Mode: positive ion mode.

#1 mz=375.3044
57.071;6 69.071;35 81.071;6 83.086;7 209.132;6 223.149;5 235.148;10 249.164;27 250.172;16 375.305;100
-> Ion formula C28H39+; adduct and structure open. Estimated probability 1.00. Collision energy 27.5.
Fragment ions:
375.305 C28H39+ (precursor)
250.172 C19H22+•
249.164 C19H21+ loss of C9H18
235.148 C18H19+ loss of C10H20
223.149 C17H19+ loss of C11H20
209.132 C16H17+ loss of C12H22
83.086 C6H11+
81.071 C6H9+
69.071 C5H9+
57.071 C4H9+

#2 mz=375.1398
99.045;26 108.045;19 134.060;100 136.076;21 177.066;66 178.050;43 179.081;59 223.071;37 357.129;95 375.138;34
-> Tentative composition C15H23N2O9+. Estimated probability 0.84. Collision energy 27.5.
Fragment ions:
375.138 C15H23N2O9+ (precursor)
357.129 C15H21N2O8+ loss of H2O
223.071 C10H11N2O4+ loss of C5H12O5
179.081 C9H11N2O2+ loss of C6H12O7
178.050 C9H8NO3+ loss of C6H15NO6
177.066 C9H9N2O2+ loss of C6H14O7
136.076 C8H10NO+
134.060 C8H8NO+
108.045 C6H6NO+
99.045 C5H7O2+
Possible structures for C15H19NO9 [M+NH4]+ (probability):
CC(=O)OCC1OC2OC(C)(C#N)OC2C(OC(C)=O)C1OC(C)=O: 0.07
[C-]#[N+]C1C(OC(C)=O)OC(COC(C)=O)C(OC(C)=O)C1OC(C)=O: 0.05
CC(=O)OCC1OC(C#N)C(OC(C)=O)C(OC(C)=O)C1OC(C)=O: 0.03
none of these: 0.85

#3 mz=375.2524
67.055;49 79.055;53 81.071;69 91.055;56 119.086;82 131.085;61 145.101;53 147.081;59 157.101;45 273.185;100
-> Ion C23H35O4+, likely [M+H]+ of C23H34O4; structure open. Estimated probability 0.91. Collision energy 27.5.
Fragment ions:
273.185 C18H25O2+ loss of C5H10O2
157.101 C12H13+
147.081 C10H11O+
145.101 C11H13+
131.085 C10H11+
119.086 C9H11+
91.055 C7H7+
81.071 C6H9+
79.055 C6H7+
67.055 C5H7+

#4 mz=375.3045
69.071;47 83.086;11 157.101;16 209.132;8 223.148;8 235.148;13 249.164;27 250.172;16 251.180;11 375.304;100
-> Ion formula C28H39+; adduct and structure open. Estimated probability 1.00. Collision energy 27.5.
Fragment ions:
375.304 C28H39+ (precursor)
251.180 C19H23+ loss of C9H16
250.172 C19H22+•
249.164 C19H21+ loss of C9H18
235.148 C18H19+ loss of C10H20
223.148 C17H19+ loss of C11H20
209.132 C16H17+ loss of C12H22
157.101 C12H13+
83.086 C6H11+
69.071 C5H9+

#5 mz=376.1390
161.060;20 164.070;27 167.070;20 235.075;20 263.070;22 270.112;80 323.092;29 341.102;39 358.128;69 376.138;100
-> Ion formula C19H22NO7+; adduct and structure open. Estimated probability 0.98. Collision energy 27.5.
Fragment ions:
376.138 C19H22NO7+ (precursor)
358.128 C19H20NO6+ loss of H2O
341.102 C19H17O6+ loss of H2O + NH3
323.092 C19H15O5+ loss of 2 H2O + NH3
270.112 C16H16NO3+ loss of C3H6O4
263.070 C17H11O3+ loss of C2H11NO4
235.075 C16H11O2+ loss of C3H11NO5
167.070 C9H11O3+
164.070 C9H10NO2+
161.060 C10H9O2+

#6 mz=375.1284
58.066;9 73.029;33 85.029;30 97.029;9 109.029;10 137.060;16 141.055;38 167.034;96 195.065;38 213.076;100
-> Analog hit: 1-(4-hydroxyphenyl)-3-[(2R,3R,4S,5S,6R)-3,4,5-trihydroxy-6-(hydroxymethyl)oxan-2-yl]oxypropan-1-one | O=C(CCOC1OC(CO)C(O)C(O)C1O)c1ccc(O)cc1 | [M+H]+ | delta +46.0055 | +CH2O2. Ion C16H23O10+, neutral C16H22O10. The scaffold is a hypothesis. Collision energy 27.5.
Fragment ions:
213.076 C10H13O5+ loss of C6H10O5
195.065 C10H11O4+ loss of C6H12O6
167.034 C8H7O4+
141.055 C7H9O3+
97.029 C5H5O2+
85.029 C4H5O2+
73.029 C3H5O2+

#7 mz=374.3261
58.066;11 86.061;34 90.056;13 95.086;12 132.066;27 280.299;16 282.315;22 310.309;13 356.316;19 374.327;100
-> Ion C21H44NO4+, likely [M+H]+ of C21H43NO4; structure open. Likely class: Carboxylic acids and derivatives. Estimated probability 0.96. Collision energy 27.5.
Fragment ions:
374.327 C21H44NO4+ (precursor)
356.316 C21H42NO3+ loss of H2O
282.315 C19H40N+ loss of C2H4O4
280.299 C19H38N+ loss of C2H6O4
132.066 C5H10NO3+
95.086 C7H11+
90.056 C3H8NO2+
86.061 C4H8NO+
58.066 C3H8N+
Possible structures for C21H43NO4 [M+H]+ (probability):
CCCCCCCCCCCCCCCC(O)C(CO)NC(C)C(=O)O (in silico): 0.20
none of these: 0.80

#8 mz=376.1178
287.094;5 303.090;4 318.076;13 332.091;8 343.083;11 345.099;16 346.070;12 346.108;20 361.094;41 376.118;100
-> Ion formula C22H18NO5+; adduct and structure open. Estimated probability 0.95. Collision energy 27.5.
Fragment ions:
376.118 C22H18NO5+ (precursor)
361.094 C21H15NO5+•
346.108 C21H16NO4+ loss of CH2O
346.070 C20H12NO5+ loss of C2H6
345.099 C21H15NO4+•
343.083 C21H13NO4+•
332.091 C20H14NO4+ loss of C2H4O
318.076 C19H12NO4+ loss of C3H6O
303.090 C19H13NO3+•
287.094 C19H13NO2+•

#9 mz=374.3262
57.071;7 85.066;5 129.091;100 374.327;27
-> Ion formula C21H44NO4+; adduct and structure open. Likely class: Fatty Acyls. Estimated probability 0.91. Collision energy 27.5.
Fragment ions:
374.327 C21H44NO4+ (precursor)
129.091 C7H13O2+
85.066 C5H9O+
57.071 C4H9+

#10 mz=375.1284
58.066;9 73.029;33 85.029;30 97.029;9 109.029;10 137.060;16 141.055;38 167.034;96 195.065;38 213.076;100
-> Level 3: related to the [M+H]+ ion of 1-(4-hydroxyphenyl)-3-[(2R,3R,4S,5S,6R)-3,4,5-trihydroxy-6-(hydroxymethyl)oxan-2-yl]oxypropan-1-one, O=C(CCOC1OC(CO)C(O)C(O)C1O)c1ccc(O)cc1, with +CH2O2 (+46.0055 Da). Likely C16H22O10, observed as [M+H]+. The link is tentative. Collision energy 27.5.
Fragment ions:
213.076 C10H13O5+ loss of C6H10O5
195.065 C10H11O4+ loss of C6H12O6
167.034 C8H7O4+
141.055 C7H9O3+
97.029 C5H5O2+
85.029 C4H5O2+
73.029 C3H5O2+

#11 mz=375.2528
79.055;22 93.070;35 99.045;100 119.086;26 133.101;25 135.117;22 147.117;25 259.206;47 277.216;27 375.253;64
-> Ion formula C23H35O4+; adduct and structure open. Estimated probability 0.98. Collision energy 27.5.
Fragment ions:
375.253 C23H35O4+ (precursor)
277.216 C18H29O2+ loss of C5H6O2
259.206 C18H27O+ loss of C5H8O3
147.117 C11H15+
135.117 C10H15+
133.101 C10H13+
119.086 C9H11+
99.045 C5H7O2+
93.070 C7H9+
79.055 C6H7+

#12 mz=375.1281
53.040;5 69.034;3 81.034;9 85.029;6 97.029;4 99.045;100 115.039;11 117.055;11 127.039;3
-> Ion C16H23O10+, likely [M+H]+ of C16H22O10; structure open. Likely class: Saccharolipids. Estimated probability 0.93. Collision energy 27.5.
Fragment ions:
117.055 C5H9O3+
115.039 C5H7O3+
99.045 C5H7O2+
97.029 C5H5O2+
85.029 C4H5O2+
81.034 C5H5O+
53.040 C4H5+

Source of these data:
Species named by the depositors: Coptis chinensis
MS platform: Q Exactive
Dataset: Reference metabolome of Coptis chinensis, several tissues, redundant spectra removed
